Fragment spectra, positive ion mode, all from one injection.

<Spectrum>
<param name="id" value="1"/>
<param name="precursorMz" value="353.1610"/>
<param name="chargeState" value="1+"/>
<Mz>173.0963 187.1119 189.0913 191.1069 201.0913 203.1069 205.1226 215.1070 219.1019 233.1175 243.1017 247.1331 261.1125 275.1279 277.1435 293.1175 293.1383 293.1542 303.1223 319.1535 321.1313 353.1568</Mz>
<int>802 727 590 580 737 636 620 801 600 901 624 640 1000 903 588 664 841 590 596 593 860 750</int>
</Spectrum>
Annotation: Likely formula C18H24O7 ([M+H]+, ion C18H25O7+). Elutes at 484 s.
Annotated peaks: 353.1568: C18H25O7+ (precursor); 303.1223: C17H19O5+; 293.1383: C16H21O5+; 277.1435: C16H21O4+; 275.1279: C16H19O4+; 261.1125: C15H17O4+; 247.1331: C15H19O3+; 243.1017: C15H15O3+; 233.1175: C14H17O3+; 219.1019: C13H15O3+; 215.1070: C14H15O2+; 205.1226: C13H17O2+; 203.1069: C13H15O2+; 201.0913: C13H13O2+; 191.1069: C12H15O2+; 189.0913: C12H13O2+; 187.1119: C13H15O+; 173.0963: C12H13O+

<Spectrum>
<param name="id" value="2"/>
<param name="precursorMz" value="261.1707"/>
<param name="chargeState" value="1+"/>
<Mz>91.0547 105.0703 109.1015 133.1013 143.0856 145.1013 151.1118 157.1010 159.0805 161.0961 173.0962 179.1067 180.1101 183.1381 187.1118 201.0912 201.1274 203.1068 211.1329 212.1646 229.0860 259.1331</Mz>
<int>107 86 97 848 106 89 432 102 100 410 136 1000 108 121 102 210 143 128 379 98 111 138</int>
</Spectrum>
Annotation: Likely formula C13H24O5 ([M+H]+, ion C13H25O5+). Elutes at 477 s.
Annotated peaks: 211.1329: C12H19O3+; 183.1381: C11H19O2+; 179.1067: C11H15O2+; 173.0962: C12H13O+; 161.0961: C11H13O+; 159.0805: C11H11O+; 157.1010: C12H13+; 151.1118: C10H15O+; 145.1013: C11H13+; 143.0856: C11H11+; 133.1013: C10H13+; 109.1015: C8H13+; 105.0703: C8H9+; 91.0547: C7H7+

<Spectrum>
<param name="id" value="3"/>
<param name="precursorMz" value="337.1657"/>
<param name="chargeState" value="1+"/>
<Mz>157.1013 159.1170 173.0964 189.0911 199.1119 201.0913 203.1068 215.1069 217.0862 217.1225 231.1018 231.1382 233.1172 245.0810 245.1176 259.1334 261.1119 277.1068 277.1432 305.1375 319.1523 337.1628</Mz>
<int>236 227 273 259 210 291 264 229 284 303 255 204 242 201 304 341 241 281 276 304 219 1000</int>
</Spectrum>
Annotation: Unassigned. Elutes at 479 s.

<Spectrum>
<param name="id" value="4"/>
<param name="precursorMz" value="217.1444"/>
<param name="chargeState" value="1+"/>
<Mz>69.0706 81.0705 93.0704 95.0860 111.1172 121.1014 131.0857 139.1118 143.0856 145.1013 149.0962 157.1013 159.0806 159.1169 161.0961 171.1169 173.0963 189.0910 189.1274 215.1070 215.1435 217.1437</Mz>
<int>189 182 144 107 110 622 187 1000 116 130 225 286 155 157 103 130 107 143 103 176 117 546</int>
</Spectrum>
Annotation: [M+H]+ of C11H20O4. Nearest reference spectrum 10-Methoxy-10-oxodecanoic acid, COC(=O)CCCCCCCCC(=O)O; the fit is partial, so an isomer is as likely. Class: Hydroxy acids and derivatives. Elutes at 477 s.
Annotated peaks: 217.1437: C11H21O4+ (precursor); 149.0962: C10H13O+; 139.1118: C9H15O+; 131.0857: C10H11+; 121.1014: C9H13+; 111.1172: C8H15+; 95.0860: C7H11+; 93.0704: C7H9+; 81.0705: C6H9+; 69.0706: C5H9+

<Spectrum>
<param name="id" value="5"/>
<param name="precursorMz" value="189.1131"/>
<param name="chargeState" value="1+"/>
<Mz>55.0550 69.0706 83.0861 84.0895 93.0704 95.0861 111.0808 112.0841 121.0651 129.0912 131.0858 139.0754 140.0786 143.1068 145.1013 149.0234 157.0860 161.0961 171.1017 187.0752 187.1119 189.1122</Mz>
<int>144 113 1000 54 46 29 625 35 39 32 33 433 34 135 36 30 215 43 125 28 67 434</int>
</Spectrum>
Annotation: Ion formula C9H17O4+; adduct and structure open. Elutes at 488 s.
Annotated peaks: 189.1122: C9H17O4+ (precursor); 171.1017: C9H15O3+; 157.0860: C8H13O3+; 143.1068: C8H15O2+; 139.0754: C8H11O2+; 111.0808: C7H11O+; 93.0704: C7H9+; 83.0861: C6H11+; 69.0706: C5H9+; 55.0550: C4H7+

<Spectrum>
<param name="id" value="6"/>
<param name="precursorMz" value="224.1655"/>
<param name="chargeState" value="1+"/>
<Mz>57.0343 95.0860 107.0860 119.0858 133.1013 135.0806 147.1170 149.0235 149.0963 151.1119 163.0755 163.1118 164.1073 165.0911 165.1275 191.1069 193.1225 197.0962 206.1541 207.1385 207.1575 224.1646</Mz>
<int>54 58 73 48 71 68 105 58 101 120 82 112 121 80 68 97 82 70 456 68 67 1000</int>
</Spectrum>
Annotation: Ion formula C13H22NO2+; adduct and structure open. Elutes at 486 s.
Annotated peaks: 224.1646: C13H22NO2+ (precursor); 207.1385: C13H19O2+; 206.1541: C13H20NO+; 193.1225: C12H17O2+; 165.1275: C11H17O+; 165.0911: C10H13O2+; 164.1073: C10H14NO+; 163.1118: C11H15O+; 151.1119: C10H15O+; 149.0963: C10H13O+; 147.1170: C11H15+; 135.0806: C9H11O+; 133.1013: C10H13+; 119.0858: C9H11+; 107.0860: C8H11+; 95.0860: C7H11+; 57.0343: C3H5O+

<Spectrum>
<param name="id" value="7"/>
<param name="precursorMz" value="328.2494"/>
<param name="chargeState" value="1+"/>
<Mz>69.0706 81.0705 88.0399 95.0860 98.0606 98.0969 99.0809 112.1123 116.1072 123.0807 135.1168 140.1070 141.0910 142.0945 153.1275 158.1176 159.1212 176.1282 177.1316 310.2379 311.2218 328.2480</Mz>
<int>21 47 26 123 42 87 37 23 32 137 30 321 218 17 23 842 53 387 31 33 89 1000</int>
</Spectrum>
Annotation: C18H33NO4, [M+H]+: CC(C)CC1NC(=O)CCCCCCCC(C)OC(=O)CC1O or an isomer (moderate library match). Elutes at 477 s.
Annotated peaks: 328.2480: C18H34NO4+ (precursor); 310.2379: C18H32NO3+; 176.1282: C8H18NO3+; 158.1176: C8H16NO2+; 140.1070: C8H14NO+; 135.1168: C10H15+; 123.0807: C8H11O+; 116.1072: C6H14NO+; 112.1123: C7H14N+

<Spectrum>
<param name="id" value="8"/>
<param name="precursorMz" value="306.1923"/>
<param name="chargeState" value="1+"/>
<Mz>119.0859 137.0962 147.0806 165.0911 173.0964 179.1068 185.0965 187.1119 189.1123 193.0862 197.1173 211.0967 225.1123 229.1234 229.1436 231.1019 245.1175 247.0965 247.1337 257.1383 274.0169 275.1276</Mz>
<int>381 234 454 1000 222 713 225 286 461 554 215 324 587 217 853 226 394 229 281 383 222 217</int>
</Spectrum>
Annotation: Likely formula C14H24O6 ([M+NH4]+, ion C14H28NO6+). Elutes at 477 s.
Annotated peaks: 257.1383: C13H21O5+; 229.1436: C12H21O4+; 225.1123: C12H17O4+; 211.0967: C11H15O4+; 197.1173: C11H17O3+; 193.0862: C11H13O3+; 189.1123: C9H17O4+; 187.1119: C13H15O+; 179.1068: C11H15O2+; 173.0964: C12H13O+; 165.0911: C10H13O2+; 147.0806: C10H11O+; 137.0962: C9H13O+; 119.0859: C9H11+

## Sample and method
Listed for the study as a whole: Synechococcus, environmental samples
Instrument: Q Exactive HF-X
Preparation in this study: Solid-phase extracted (PPL) marine DOM samples; LC-MS/MS on Q Exactive HF-X, positive ionisation, MS2 acquisition.
Run details: method: positive mode, MS2, Q Exactive HF-X
Title: DOM Interlab-LCMS 2021 - lab 18
